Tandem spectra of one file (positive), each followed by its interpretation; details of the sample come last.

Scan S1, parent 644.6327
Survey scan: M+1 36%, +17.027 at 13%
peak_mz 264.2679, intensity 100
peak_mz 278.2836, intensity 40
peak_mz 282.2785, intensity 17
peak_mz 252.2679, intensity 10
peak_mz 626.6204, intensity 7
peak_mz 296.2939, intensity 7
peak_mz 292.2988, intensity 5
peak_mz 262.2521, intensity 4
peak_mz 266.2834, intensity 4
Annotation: [M+H-H2O]+ of Cer 43:2;O2, C43H83NO3 (rule-based lipid annotation). Observed at 816 s. Collision energy 25.
Peak formulas, by exact mass: 252.2679 C17H34N+; 262.2521 C18H32N+; 264.2679 C18H34N+; 266.2834 C18H36N+; 278.2836 C19H36N+; 282.2785 C18H36NO+; 296.2939 C19H38NO+

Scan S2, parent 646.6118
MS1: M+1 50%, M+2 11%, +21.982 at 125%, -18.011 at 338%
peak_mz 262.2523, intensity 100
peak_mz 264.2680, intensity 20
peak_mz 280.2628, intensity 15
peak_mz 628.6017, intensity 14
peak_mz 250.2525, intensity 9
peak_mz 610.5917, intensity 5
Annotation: [M+H]+ of Cer 42:3;O2, C42H79NO3. Observed at 793 s. Collision energy 25.
Peak formulas, by exact mass: 250.2525 C17H32N+; 262.2523 C18H32N+; 264.2680 C18H34N+; 280.2628 C18H34NO+; 610.5917 C42H76NO+ loss of 2 H2O; 628.6017 C42H78NO2+ loss of H2O

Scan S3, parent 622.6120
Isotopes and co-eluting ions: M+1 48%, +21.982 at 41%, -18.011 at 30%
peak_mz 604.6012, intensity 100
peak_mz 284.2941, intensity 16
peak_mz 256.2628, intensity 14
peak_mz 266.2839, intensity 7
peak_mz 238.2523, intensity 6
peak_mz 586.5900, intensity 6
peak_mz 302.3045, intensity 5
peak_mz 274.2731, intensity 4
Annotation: C40H80NO3+; most likely C40H79NO3 as [M+H]+. No structure assigned. Observed at 810 s. Collision energy 25.
Peak formulas, by exact mass: 238.2523 C16H32N+; 256.2628 C16H34NO+; 266.2839 C18H36N+; 284.2941 C18H38NO+; 302.3045 C18H40NO2+; 604.6012 C40H78NO2+ loss of H2O

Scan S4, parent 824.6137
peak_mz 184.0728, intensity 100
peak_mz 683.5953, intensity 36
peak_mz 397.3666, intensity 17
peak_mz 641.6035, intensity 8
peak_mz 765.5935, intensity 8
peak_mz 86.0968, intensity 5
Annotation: The ion is C47H87NO8P+. Observed at 788 s. Collision energy 25.
Peak formulas, by exact mass: 86.0968 C5H12N+; 184.0728 C5H15NO4P+; 397.3666 C25H49O3+; 683.5953 C45H79O4+ loss of C2H8NO4P

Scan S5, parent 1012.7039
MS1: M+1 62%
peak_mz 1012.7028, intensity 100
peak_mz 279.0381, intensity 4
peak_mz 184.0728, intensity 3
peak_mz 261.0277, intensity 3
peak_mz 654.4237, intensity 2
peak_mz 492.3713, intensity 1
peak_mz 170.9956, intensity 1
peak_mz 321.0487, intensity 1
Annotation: Unknown. Observed at 823 s. Collision energy 25.

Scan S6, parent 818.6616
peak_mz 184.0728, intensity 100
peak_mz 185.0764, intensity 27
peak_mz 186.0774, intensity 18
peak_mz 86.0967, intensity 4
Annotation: C46H93NO8P+; most likely C46H92NO8P as [M+H]+. No structure assigned. Observed at 828 s. Collision energy 25.
Peak formulas, by exact mass: 184.0728 C5H15NO4P+

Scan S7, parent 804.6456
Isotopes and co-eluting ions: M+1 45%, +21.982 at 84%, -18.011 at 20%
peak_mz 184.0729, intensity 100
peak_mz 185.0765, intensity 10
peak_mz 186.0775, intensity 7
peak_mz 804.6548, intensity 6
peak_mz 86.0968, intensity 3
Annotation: Lipid: PC 37:0 (C45H90NO8P, [M+H]+). Only the total of carbons and double bonds is known. Observed at 795 s. Collision energy 25.
Peak formulas, by exact mass: 184.0729 C5H15NO4P+; 804.6548 precursor

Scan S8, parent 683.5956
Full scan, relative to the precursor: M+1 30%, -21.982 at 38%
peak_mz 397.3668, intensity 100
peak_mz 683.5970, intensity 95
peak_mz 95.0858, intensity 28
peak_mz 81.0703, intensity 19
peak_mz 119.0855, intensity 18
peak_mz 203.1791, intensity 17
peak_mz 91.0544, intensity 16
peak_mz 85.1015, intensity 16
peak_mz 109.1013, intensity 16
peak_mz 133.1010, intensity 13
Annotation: Precursor ion composition C45H79O4+; no structure assigned. Possibly an in-source product of S4. Observed at 790 s. Collision energy 25.
Peak formulas, by exact mass: 81.0703 C6H9+; 85.1015 C6H13+; 91.0544 C7H7+; 95.0858 C7H11+; 109.1013 C8H13+; 119.0855 C9H11+; 133.1010 C10H13+; 203.1791 C15H23+; 397.3668 C25H49O3+; 683.5970 precursor

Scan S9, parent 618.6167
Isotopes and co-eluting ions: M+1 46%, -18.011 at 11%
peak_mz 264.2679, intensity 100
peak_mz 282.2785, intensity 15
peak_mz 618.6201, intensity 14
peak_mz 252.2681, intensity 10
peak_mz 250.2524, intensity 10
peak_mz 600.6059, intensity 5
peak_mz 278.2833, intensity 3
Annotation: The ion is C41H80NO2+. Observed at 793 s. Collision energy 25.
Peak formulas, by exact mass: 250.2524 C17H32N+; 252.2681 C17H34N+; 264.2679 C18H34N+; 282.2785 C18H36NO+; 618.6201 precursor

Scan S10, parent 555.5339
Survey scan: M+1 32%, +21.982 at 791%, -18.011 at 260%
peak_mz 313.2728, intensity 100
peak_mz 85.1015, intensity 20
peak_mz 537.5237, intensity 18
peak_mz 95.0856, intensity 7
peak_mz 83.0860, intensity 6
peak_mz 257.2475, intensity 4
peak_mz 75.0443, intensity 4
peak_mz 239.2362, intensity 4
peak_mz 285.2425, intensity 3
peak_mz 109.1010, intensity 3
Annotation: The ion is C35H71O4+. Observed at 827 s. Collision energy 25.
Peak formulas, by exact mass: 83.0860 C6H11+; 85.1015 C6H13+; 95.0856 C7H11+; 257.2475 C16H33O2+; 313.2728 C19H37O3+; 537.5237 C35H69O3+ loss of H2O

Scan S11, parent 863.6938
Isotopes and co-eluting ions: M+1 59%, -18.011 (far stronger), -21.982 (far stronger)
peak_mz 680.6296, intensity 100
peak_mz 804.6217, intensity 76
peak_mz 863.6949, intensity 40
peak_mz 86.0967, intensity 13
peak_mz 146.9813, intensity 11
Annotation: C49H97N2NaO6P+; most likely C49H97N2O6P as [M+Na]+. No structure assigned. Observed at 829 s. Collision energy 25.
Peak formulas, by exact mass: 86.0967 C5H12N+; 146.9813 C2H5NaO4P+; 680.6296 C44H83NNaO2+ loss of C5H14NO4P; 863.6949 precursor

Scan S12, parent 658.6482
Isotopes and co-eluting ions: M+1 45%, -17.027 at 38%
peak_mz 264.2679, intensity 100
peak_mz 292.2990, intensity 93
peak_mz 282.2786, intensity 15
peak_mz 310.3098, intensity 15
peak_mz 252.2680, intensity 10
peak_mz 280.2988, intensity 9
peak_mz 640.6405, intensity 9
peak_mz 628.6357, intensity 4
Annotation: The ion is C44H84NO2+. Observed at 818 s. Collision energy 25.
Peak formulas, by exact mass: 252.2680 C17H34N+; 264.2679 C18H34N+; 282.2786 C18H36NO+; 292.2990 C20H38N+; 310.3098 C20H40NO+; 640.6405 C44H82NO+ loss of H2O

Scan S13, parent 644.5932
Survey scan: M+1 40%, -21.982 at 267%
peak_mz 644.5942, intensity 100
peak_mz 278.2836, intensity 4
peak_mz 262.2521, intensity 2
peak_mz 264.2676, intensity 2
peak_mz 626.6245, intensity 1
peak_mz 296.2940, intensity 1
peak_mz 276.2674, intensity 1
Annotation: [M+Na]+ of Cer 40:1;O2, C40H79NO3. This ion alone may not settle the call. Observed at 804 s. Collision energy 25.
Peak formulas, by exact mass: 262.2521 C18H32N+; 278.2836 C19H36N+; 296.2940 C19H38NO+; 644.5942 precursor

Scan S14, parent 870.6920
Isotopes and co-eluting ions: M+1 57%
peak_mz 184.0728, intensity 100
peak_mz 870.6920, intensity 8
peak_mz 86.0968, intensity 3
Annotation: C50H97NO8P+; most likely C50H96NO8P as [M+H]+. No structure assigned. Observed at 826 s. Collision energy 25.
Peak formulas, by exact mass: 184.0728 C5H15NO4P+; 870.6920 precursor

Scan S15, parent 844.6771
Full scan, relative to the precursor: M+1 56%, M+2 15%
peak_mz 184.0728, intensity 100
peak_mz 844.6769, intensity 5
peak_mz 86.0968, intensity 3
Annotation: C48H95NO8P+; most likely C48H94NO8P as [M+H]+. No structure assigned. Observed at 826 s. Collision energy 25.
Peak formulas, by exact mass: 184.0728 C5H15NO4P+; 844.6769 precursor

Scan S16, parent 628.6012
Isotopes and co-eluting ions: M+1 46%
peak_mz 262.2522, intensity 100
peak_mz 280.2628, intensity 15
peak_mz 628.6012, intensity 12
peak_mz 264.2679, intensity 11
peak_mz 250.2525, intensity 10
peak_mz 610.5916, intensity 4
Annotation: The ion is C42H78NO2+. Observed at 791 s. Collision energy 25.
Peak formulas, by exact mass: 250.2525 C17H32N+; 262.2522 C18H32N+; 264.2679 C18H34N+; 280.2628 C18H34NO+; 610.5916 C42H76NO+ loss of H2O; 628.6012 precursor

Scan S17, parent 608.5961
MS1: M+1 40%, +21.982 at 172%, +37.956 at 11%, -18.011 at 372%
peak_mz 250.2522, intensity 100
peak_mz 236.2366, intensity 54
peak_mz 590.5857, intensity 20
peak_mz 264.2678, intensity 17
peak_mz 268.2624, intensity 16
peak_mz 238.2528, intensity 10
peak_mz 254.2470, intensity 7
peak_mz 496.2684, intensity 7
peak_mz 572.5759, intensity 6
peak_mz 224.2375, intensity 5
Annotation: C39H78NO3+; most likely C39H77NO3 as [M+H]+. No structure assigned. Observed at 821 s. Collision energy 25.
Peak formulas, by exact mass: 224.2375 C15H30N+; 236.2366 C16H30N+; 238.2528 C16H32N+; 250.2522 C17H32N+; 254.2470 C16H32NO+; 264.2678 C18H34N+; 572.5759 C39H74NO+ loss of 2 H2O; 590.5857 C39H76NO2+ loss of H2O

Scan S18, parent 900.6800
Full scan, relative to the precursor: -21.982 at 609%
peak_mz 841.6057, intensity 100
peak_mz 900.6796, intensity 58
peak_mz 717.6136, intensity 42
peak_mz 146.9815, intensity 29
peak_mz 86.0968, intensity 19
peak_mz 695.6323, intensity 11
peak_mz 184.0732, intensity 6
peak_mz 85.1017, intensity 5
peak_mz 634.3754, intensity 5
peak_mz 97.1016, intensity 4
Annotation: C52H96NNaO7P+; most likely C52H96NO7P as [M+Na]+. No structure assigned. Observed at 808 s. Collision energy 25.
Peak formulas, by exact mass: 85.1017 C6H13+; 86.0968 C5H12N+; 146.9815 C2H5NaO4P+; 841.6057 C49H87NaO7P+ loss of C3H9N; 900.6796 precursor

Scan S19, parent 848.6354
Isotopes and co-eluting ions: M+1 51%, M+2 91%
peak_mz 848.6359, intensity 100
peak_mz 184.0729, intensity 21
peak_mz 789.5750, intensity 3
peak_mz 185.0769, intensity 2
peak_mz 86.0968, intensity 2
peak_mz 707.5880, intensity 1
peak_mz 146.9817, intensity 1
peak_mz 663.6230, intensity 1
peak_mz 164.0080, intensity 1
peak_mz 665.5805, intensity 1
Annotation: No confident match or formula. Observed at 788 s. Collision energy 25.

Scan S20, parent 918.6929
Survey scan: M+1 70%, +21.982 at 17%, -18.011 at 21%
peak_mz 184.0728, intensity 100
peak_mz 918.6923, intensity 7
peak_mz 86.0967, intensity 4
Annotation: Fragments are those of a phosphatidylcholine. Mass fits PC 46:6, C54H96NO8P, as [M+H]+. Observed at 818 s. Collision energy 25.
Peak formulas, by exact mass: 86.0967 C5H12N+; 184.0728 C5H15NO4P+; 918.6923 precursor

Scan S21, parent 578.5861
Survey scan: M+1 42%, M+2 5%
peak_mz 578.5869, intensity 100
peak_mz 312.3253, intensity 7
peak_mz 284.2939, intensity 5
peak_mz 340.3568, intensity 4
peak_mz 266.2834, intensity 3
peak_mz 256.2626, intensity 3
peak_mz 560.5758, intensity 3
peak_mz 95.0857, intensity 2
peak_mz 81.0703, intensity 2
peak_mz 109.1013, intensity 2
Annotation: C38H76NO2+; most likely C38H77NO3 as [M+H-H2O]+. No structure assigned. Observed at 809 s. Collision energy 25.
Peak formulas, by exact mass: 81.0703 C6H9+; 95.0857 C7H11+; 109.1013 C8H13+; 256.2626 C16H34NO+; 266.2834 C18H36N+; 284.2939 C18H38NO+; 312.3253 C20H42NO+; 340.3568 C22H46NO+; 560.5758 C38H74NO+ loss of H2O; 578.5869 precursor

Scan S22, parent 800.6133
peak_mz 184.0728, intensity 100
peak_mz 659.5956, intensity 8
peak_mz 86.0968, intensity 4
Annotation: The ion is C45H87NO8P+. Observed at 794 s. Collision energy 25.
Peak formulas, by exact mass: 184.0728 C5H15NO4P+; 659.5956 C43H79O4+ loss of C2H8NO4P

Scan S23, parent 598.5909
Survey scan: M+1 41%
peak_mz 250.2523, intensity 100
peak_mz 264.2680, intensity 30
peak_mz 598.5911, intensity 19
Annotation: The ion is C41H76NO+. Observed at 819 s. Collision energy 25.
Peak formulas, by exact mass: 250.2523 C17H32N+; 264.2680 C18H34N+; 598.5911 precursor

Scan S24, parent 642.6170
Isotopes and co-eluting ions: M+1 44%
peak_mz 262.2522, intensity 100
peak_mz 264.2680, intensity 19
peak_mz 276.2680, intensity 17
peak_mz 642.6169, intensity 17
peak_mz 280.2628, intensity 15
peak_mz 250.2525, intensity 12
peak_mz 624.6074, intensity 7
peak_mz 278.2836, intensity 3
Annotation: The ion is C43H80NO2+. Observed at 820 s. Collision energy 25.
Peak formulas, by exact mass: 250.2525 C17H32N+; 262.2522 C18H32N+; 264.2680 C18H34N+; 276.2680 C19H34N+; 280.2628 C18H34NO+; 624.6074 C43H78NO+ loss of H2O; 642.6169 precursor

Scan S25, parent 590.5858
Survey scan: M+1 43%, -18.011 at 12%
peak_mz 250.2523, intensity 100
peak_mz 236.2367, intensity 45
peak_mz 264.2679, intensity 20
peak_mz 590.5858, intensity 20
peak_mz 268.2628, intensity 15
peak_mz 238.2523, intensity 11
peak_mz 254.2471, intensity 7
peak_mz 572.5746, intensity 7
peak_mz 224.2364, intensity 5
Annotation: The ion is C39H76NO2+. Observed at 820 s. Collision energy 25.
Peak formulas, by exact mass: 224.2364 C15H30N+; 236.2367 C16H30N+; 238.2523 C16H32N+; 250.2523 C17H32N+; 254.2471 C16H32NO+; 264.2679 C18H34N+; 268.2628 C17H34NO+; 590.5858 precursor

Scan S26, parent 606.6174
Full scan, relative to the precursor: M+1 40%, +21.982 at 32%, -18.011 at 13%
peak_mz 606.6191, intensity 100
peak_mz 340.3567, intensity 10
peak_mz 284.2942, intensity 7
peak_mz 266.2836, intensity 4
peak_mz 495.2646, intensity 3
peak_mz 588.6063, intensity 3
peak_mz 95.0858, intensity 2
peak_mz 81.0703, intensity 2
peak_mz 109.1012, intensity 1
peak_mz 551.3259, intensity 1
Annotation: The ion is C40H80NO2+. Observed at 815 s. Collision energy 25.
Peak formulas, by exact mass: 81.0703 C6H9+; 95.0858 C7H11+; 109.1012 C8H13+; 266.2836 C18H36N+; 284.2942 C18H38NO+; 340.3567 C22H46NO+; 588.6063 C40H78NO+ loss of H2O; 606.6191 precursor

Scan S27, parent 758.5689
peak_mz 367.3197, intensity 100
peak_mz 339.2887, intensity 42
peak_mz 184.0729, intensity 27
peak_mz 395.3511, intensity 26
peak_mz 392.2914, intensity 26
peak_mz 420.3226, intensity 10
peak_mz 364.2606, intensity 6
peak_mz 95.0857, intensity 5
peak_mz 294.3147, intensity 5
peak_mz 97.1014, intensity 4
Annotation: Ion formula probably C42H81NO8P+. Observed at 818 s. Collision energy 25.
Peak formulas, by exact mass: 95.0857 C7H11+; 97.1014 C7H13+; 184.0729 C5H15NO4P+; 294.3147 C20H40N+; 339.2887 C21H39O3+; 364.2606 C18H39NO4P+; 367.3197 C23H43O3+; 392.2914 C20H43NO4P+; 395.3511 C25H47O3+; 420.3226 C22H47NO4P+

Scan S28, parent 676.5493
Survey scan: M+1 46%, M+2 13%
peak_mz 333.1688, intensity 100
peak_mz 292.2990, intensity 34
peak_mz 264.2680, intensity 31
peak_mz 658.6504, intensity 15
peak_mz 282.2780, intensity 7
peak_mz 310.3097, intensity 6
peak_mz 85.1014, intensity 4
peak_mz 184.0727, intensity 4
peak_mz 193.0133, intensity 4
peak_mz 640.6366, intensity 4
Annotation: The ion is C41H74NO6+. Observed at 820 s. Collision energy 25.
Peak formulas, by exact mass: 85.1014 C6H13+; 193.0133 C9H5O5+; 264.2680 C18H34N+; 310.3097 C20H40NO+; 333.1688 C19H25O5+

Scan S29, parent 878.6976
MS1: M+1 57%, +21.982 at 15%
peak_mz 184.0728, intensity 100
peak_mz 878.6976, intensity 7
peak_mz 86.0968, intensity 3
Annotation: [M+H]+ of PC O-44:5, C52H96NO7P. Observed at 811 s. Collision energy 25.
Peak formulas, by exact mass: 184.0728 C5H15NO4P+; 878.6976 precursor

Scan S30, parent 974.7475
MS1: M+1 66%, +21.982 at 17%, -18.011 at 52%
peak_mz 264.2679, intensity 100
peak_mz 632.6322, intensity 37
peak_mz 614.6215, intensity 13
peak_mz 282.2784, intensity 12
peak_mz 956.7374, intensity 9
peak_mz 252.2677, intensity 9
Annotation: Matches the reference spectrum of Hex2Cer 18:1;O2/24:0: C54H103NO13, ion [M+H]+. Double-bond positions are not determined. Observed at 828 s. Collision energy 25.
Peak formulas, by exact mass: 252.2677 C17H34N+; 264.2679 C18H34N+; 282.2784 C18H36NO+; 632.6322 C42H82NO2+; 956.7374 C54H102NO12+ loss of H2O

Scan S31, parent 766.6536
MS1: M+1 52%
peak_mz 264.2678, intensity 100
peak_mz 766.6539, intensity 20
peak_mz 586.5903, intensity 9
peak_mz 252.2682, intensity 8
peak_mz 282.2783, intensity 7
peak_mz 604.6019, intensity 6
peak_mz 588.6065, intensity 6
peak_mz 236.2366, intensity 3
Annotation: C46H88NO7+; most likely C46H89NO8 as [M+H-H2O]+. No structure assigned. Observed at 791 s. Collision energy 25.
Peak formulas, by exact mass: 252.2682 C17H34N+; 264.2678 C18H34N+; 282.2783 C18H36NO+; 588.6065 C40H78NO+ loss of C6H10O6; 604.6019 C40H78NO2+ loss of C6H10O5; 766.6539 precursor

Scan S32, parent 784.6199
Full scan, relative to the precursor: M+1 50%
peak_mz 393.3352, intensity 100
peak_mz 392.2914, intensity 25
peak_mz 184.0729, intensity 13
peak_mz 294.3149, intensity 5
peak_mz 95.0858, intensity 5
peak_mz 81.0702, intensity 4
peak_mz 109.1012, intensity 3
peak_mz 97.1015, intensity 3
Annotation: C45H87NO7P+; most likely C45H86NO7P as [M+H]+. No structure assigned. Observed at 828 s. Collision energy 25.
Peak formulas, by exact mass: 81.0702 C6H9+; 95.0858 C7H11+; 184.0729 C5H15NO4P+; 294.3149 C20H40N+; 392.2914 C20H43NO4P+; 393.3352 C25H45O3+

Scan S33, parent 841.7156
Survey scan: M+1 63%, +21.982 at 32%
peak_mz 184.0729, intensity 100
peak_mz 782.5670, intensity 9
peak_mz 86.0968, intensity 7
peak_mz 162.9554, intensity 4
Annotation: [M+H]+ of SM 44:2;O2, C49H97N2O6P (rule-based lipid annotation). Sum composition; the individual chains are not resolved. Observed at 798 s. Collision energy 25.
Peak formulas, by exact mass: 86.0968 C5H12N+; 184.0729 C5H15NO4P+

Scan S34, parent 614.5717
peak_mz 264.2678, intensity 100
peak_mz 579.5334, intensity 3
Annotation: The ion is C37H76NO5+. Observed at 826 s. Collision energy 25.
Peak formulas, by exact mass: 264.2678 C18H34N+

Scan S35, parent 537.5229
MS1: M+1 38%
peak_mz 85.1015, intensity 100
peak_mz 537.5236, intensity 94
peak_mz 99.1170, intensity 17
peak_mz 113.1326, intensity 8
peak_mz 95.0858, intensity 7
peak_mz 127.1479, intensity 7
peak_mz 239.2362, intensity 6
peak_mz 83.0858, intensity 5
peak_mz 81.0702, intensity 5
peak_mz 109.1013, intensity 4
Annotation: The ion is C35H69O3+. This ion alone may not settle the call. Observed at 824 s. Collision energy 25.
Peak formulas, by exact mass: 81.0702 C6H9+; 83.0858 C6H11+; 85.1015 C6H13+; 95.0858 C7H11+; 99.1170 C7H15+; 109.1013 C8H13+; 113.1326 C8H17+; 127.1479 C9H19+; 239.2362 C16H31O+; 537.5236 precursor

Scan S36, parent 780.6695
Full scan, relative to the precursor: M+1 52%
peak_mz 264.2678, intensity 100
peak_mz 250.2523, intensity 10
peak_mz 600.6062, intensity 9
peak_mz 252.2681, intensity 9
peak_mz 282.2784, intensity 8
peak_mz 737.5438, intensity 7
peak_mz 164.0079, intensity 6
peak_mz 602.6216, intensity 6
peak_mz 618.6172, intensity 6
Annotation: C47H90NO7+; most likely C47H91NO8 as [M+H-H2O]+. No structure assigned. Class: Sphingolipids. Observed at 819 s. Collision energy 25.
Peak formulas, by exact mass: 250.2523 C17H32N+; 252.2681 C17H34N+; 264.2678 C18H34N+; 282.2784 C18H36NO+; 600.6062 C41H78NO+ loss of C6H12O6; 618.6172 C41H80NO2+ loss of C6H10O5

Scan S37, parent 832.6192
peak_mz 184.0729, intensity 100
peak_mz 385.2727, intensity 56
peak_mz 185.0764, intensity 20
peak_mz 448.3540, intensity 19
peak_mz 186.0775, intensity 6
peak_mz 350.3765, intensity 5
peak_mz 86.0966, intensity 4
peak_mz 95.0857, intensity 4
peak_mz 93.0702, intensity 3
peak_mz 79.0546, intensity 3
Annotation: The ion is C49H87NO7P+. Observed at 801 s. Collision energy 25.
Peak formulas, by exact mass: 184.0729 C5H15NO4P+; 448.3540 C24H51NO4P+

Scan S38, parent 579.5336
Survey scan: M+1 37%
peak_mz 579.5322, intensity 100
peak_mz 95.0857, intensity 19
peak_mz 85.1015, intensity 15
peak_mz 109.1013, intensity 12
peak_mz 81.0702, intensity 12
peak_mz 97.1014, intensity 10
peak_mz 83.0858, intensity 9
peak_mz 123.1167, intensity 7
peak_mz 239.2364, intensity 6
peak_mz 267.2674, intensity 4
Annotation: The ion is C37H71O4+. Class: Glycerolipids. Observed at 827 s. Collision energy 25.
Peak formulas, by exact mass: 81.0702 C6H9+; 83.0858 C6H11+; 85.1015 C6H13+; 95.0857 C7H11+; 97.1014 C7H13+; 109.1013 C8H13+; 123.1167 C9H15+; 239.2364 C16H31O+; 267.2674 C18H35O+; 579.5322 precursor

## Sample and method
Organism: Homo sapiens
Instrument: ABI Sciex 6600 TripleTOF
Study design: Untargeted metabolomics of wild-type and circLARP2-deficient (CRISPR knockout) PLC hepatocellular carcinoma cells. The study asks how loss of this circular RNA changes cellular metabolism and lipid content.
Genotype: circLARP2 knockout
Strain: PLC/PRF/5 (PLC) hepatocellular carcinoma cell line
Material: Cultured cells
This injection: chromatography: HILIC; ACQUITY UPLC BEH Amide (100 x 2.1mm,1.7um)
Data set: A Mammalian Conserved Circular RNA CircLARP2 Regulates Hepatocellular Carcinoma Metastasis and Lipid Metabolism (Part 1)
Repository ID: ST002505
